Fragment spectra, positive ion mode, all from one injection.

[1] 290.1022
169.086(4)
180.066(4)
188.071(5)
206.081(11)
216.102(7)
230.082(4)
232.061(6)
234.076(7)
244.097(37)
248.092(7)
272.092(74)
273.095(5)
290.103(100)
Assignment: Ion formula C15H16NO5+; adduct and structure open. Estimated probability 0.99. It comes off at 156 s.

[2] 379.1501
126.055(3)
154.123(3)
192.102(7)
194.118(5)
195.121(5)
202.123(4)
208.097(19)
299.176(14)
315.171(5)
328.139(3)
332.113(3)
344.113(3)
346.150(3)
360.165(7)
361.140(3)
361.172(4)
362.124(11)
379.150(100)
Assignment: Best ion formula, uncertain: C18H23N2O7+. Estimated probability 0.80. It comes off at 152 s.

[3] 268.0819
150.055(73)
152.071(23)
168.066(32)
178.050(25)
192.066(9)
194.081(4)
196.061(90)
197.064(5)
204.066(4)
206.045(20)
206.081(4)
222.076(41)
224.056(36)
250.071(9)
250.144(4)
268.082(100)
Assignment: Fragments: 222.076 C11H12NO4+, 196.061 C9H10NO4+, 150.055 C8H8NO2+. Likely formula C12H13NO6 ([M+H]+, ion C12H14NO6+). Estimated probability 0.86. It comes off at 130 s.

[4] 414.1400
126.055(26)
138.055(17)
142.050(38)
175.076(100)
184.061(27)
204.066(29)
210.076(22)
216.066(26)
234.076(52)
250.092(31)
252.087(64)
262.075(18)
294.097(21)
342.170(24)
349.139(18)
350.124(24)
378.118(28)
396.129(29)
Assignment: Likely formula C18H23NO10 ([M+H]+, ion C18H24NO10+). Estimated probability 0.83. It comes off at 148 s.
Ranked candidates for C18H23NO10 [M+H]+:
  COC(=O)C1=CC2OC(C)=NC2C(C(OC(C)=O)C(COC(C)=O)OC(C)=O)O1, p=0.29
  not listed, p=0.71

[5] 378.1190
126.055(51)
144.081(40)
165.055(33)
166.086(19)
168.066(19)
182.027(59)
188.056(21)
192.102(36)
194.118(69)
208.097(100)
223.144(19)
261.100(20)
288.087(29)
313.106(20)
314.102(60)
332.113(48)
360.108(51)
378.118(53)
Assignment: Best ion formula, uncertain: C18H20NO8+. Possibly formed in the source. Estimated probability 0.83. It comes off at 150 s.

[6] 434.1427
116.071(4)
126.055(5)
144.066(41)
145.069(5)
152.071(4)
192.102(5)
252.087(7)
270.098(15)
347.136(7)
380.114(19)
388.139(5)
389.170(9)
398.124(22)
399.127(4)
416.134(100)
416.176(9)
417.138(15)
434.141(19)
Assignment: Unassigned. It comes off at 125 s.

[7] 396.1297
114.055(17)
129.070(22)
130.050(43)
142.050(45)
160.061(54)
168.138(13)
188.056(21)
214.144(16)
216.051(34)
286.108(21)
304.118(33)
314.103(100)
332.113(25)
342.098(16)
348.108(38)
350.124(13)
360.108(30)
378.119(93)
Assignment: Likely formula C18H21NO9 ([M+H]+, ion C18H22NO9+). Estimated probability 0.97. It comes off at 149 s.

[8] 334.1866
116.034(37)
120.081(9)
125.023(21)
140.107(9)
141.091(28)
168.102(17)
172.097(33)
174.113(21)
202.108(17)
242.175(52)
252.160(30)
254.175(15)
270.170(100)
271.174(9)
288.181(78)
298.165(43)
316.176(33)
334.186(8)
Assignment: Likely formula C15H27NO7 ([M+H]+, ion C15H28NO7+). Class: Carboxylic acids and derivatives. Estimated probability 0.97. It comes off at 140 s.

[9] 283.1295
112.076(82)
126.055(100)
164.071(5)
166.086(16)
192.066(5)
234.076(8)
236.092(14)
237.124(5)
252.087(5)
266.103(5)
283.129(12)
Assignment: Fragments: 236.092 C12H14NO4+, 234.076 C12H12NO4+, 166.086 C9H12NO2+, 112.076 C6H10NO+. Best ion formula, uncertain: C13H19N2O5+. Estimated probability 0.87. It comes off at 144 s.

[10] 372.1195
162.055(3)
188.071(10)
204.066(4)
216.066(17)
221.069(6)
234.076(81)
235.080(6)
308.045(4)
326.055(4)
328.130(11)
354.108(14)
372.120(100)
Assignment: Best ion formula, uncertain: C18H18N3O6+. Estimated probability 0.61. It comes off at 138 s.

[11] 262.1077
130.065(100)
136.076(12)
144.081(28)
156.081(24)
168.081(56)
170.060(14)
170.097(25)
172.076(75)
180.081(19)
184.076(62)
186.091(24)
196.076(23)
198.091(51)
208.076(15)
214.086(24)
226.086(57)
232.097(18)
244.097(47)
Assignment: Fragments: 184.076 C12H10NO+, 172.076 C11H10NO+, 130.065 C9H8N+. Formula only (level 4): ion C14H16NO4+; adduct uncertain. It comes off at 131 s.

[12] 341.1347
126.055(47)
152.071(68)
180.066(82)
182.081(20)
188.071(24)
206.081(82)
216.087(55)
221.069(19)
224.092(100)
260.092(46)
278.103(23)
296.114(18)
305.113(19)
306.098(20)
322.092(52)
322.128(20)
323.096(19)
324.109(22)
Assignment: Fragment formulas: 224.092 C11H14NO4+, 206.081 C11H12NO3+, 180.066 C9H10NO3+. Ion formula C15H21N2O7+; adduct and structure open. Estimated probability 0.95. It comes off at 126 s.

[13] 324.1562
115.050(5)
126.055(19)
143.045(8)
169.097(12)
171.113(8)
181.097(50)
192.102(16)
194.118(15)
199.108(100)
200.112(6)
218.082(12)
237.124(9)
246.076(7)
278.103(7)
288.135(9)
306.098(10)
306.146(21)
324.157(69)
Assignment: Ion formula C15H22N3O5+; adduct and structure open. Estimated probability 0.96. It comes off at 130 s.

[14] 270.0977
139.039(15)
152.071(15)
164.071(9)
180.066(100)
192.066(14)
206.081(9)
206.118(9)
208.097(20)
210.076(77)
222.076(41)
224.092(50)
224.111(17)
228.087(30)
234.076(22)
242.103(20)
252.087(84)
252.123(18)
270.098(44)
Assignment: Ion formula C12H16NO6+; adduct and structure open. Estimated probability 0.96. It comes off at 138 s.

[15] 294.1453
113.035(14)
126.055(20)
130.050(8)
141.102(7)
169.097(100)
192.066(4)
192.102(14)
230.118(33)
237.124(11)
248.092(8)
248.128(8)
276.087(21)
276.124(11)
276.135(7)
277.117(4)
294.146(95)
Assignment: Assigned ions: 192.102 C11H14NO2+, 169.097 C8H13N2O2+. Likely formula C14H19N3O4 ([M+H]+, ion C14H20N3O4+). Estimated probability 0.78. It comes off at 134 s.

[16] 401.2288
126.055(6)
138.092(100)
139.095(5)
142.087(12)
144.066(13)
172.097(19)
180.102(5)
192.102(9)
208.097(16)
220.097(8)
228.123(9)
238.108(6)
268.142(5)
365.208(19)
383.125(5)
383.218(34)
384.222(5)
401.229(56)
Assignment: Ion C19H33N2O7+; neutral C19H32N2O7, RDBE 5; structure open. It comes off at 143 s.

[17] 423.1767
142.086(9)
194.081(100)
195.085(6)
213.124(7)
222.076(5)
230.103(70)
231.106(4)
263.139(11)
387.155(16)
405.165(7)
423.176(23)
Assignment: Best ion formula, uncertain: C20H27N2O8+. Estimated probability 0.87. It comes off at 150 s.

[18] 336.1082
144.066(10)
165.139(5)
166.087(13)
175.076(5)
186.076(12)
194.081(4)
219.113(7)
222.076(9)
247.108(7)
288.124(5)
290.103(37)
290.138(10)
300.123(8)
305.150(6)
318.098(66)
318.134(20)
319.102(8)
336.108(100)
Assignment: Ion formula C16H18NO7+; adduct and structure open. Estimated probability 0.93. It comes off at 137 s.
Ranked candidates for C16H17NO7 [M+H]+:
  Salfredin A7, CC(C(=O)O)C1Cc2c(cc3c(c2O)CN(C(C)C(=O)O)C3=O)O1, p=0.13
  not listed, p=0.87

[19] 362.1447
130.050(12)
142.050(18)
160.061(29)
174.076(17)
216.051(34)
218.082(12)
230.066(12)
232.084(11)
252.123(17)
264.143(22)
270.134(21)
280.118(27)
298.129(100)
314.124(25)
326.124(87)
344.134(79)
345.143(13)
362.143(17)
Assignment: Peaks explained: 344.134 C15H22NO8+, 326.124 C15H20NO7+, 298.129 C14H20NO6+. Ion formula C15H24NO9+; adduct and structure open. Estimated probability 0.98. It comes off at 135 s.

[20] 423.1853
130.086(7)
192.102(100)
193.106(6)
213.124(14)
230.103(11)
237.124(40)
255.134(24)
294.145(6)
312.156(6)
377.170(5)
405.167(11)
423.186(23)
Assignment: Unknown. It comes off at 153 s.

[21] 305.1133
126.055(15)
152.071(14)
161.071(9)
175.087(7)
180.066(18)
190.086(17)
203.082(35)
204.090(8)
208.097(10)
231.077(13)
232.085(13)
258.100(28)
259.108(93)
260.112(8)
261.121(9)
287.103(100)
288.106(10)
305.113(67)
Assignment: Likely formula C15H16N2O5 ([M+H]+, ion C15H17N2O5+). Estimated probability 0.92. It comes off at 144 s.

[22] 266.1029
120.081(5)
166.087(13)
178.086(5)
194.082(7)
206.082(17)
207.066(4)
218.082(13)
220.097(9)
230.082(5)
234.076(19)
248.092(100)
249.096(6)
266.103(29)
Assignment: Ion formula C13H16NO5+; adduct and structure open. Estimated probability 1.00. It comes off at 145 s.

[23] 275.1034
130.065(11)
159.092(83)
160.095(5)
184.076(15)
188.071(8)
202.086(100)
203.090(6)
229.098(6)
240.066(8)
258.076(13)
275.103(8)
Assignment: Assigned ions: 258.076 C14H12NO4+, 240.066 C14H10NO3+, 202.086 C12H12NO2+, 184.076 C12H10NO+, 159.092 C10H11N2+, 130.065 C9H8N+. Likely formula C14H14N2O4 ([M+H]+, ion C14H15N2O4+). Estimated probability 0.97. It comes off at 144 s.
Ranked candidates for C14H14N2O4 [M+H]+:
  CC1(C(=O)O)NC(C(=O)O)Cc2c1[nH]c1ccccc21, p=0.31
  O=C(O)CC1NC(C(=O)O)Cc2c1[nH]c1ccccc21 (in silico), p=0.09
  3-(1H-indol-3-yl)-2-(2-oxopropanoylamino)propanoic acid, CC(=O)C(=O)NC(Cc1c[nH]c2ccccc12)C(=O)O (in silico), p=0.03
  not listed, p=0.57

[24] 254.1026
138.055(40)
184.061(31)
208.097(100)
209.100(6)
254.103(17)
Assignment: Ion formula C12H16NO5+; adduct and structure open. Estimated probability 0.99. It comes off at 145 s.

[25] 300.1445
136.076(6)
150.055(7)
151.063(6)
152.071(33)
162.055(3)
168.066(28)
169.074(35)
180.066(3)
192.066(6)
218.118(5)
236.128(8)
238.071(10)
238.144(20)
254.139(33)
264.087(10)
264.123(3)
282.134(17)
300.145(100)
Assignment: Assigned ions: 254.139 C13H20NO4+, 238.144 C13H20NO3+, 168.066 C8H10NO3+, 152.071 C8H10NO2+. Likely formula C14H21NO6 ([M+H]+, ion C14H22NO6+). Class: Pyridines and derivatives. Estimated probability 0.98. It comes off at 122 s.

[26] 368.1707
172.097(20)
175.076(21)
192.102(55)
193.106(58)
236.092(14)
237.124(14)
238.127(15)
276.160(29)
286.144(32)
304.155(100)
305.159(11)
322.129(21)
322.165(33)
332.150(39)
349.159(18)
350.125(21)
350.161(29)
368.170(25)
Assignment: Ion formula C18H26NO7+; adduct and structure open. Estimated probability 1.00. It comes off at 157 s.

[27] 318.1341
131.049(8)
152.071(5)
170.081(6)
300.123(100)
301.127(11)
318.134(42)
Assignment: Ion formula C17H20NO5+; adduct and structure open. Estimated probability 1.00. It comes off at 138 s.

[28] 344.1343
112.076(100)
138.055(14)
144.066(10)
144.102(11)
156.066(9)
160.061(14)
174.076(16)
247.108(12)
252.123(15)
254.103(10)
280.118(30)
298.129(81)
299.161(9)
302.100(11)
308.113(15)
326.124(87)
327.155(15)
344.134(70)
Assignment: Ion formula C15H22NO8+; adduct and structure open. Estimated probability 0.97. It comes off at 134 s.

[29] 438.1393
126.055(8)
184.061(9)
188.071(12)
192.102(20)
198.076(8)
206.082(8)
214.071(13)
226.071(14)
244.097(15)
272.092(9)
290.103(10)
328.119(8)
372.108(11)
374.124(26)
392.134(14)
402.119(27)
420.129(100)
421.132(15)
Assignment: Ion formula C20H24NO10+; adduct and structure open. Estimated probability 0.97. It comes off at 138 s.

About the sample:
Organism or sample type: Herbiconiux sp. YR403
Acquired on: Q Exactive
Preparation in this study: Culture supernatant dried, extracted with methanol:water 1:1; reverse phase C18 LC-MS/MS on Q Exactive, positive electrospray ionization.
Material: culture supernatant
Method: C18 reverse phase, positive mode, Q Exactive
Medium: R2A
Strain: Herbiconiux sp. YR403
Extract: methanol-water (1:1)
Study: Populus trees 153 microbial isolates
MassIVE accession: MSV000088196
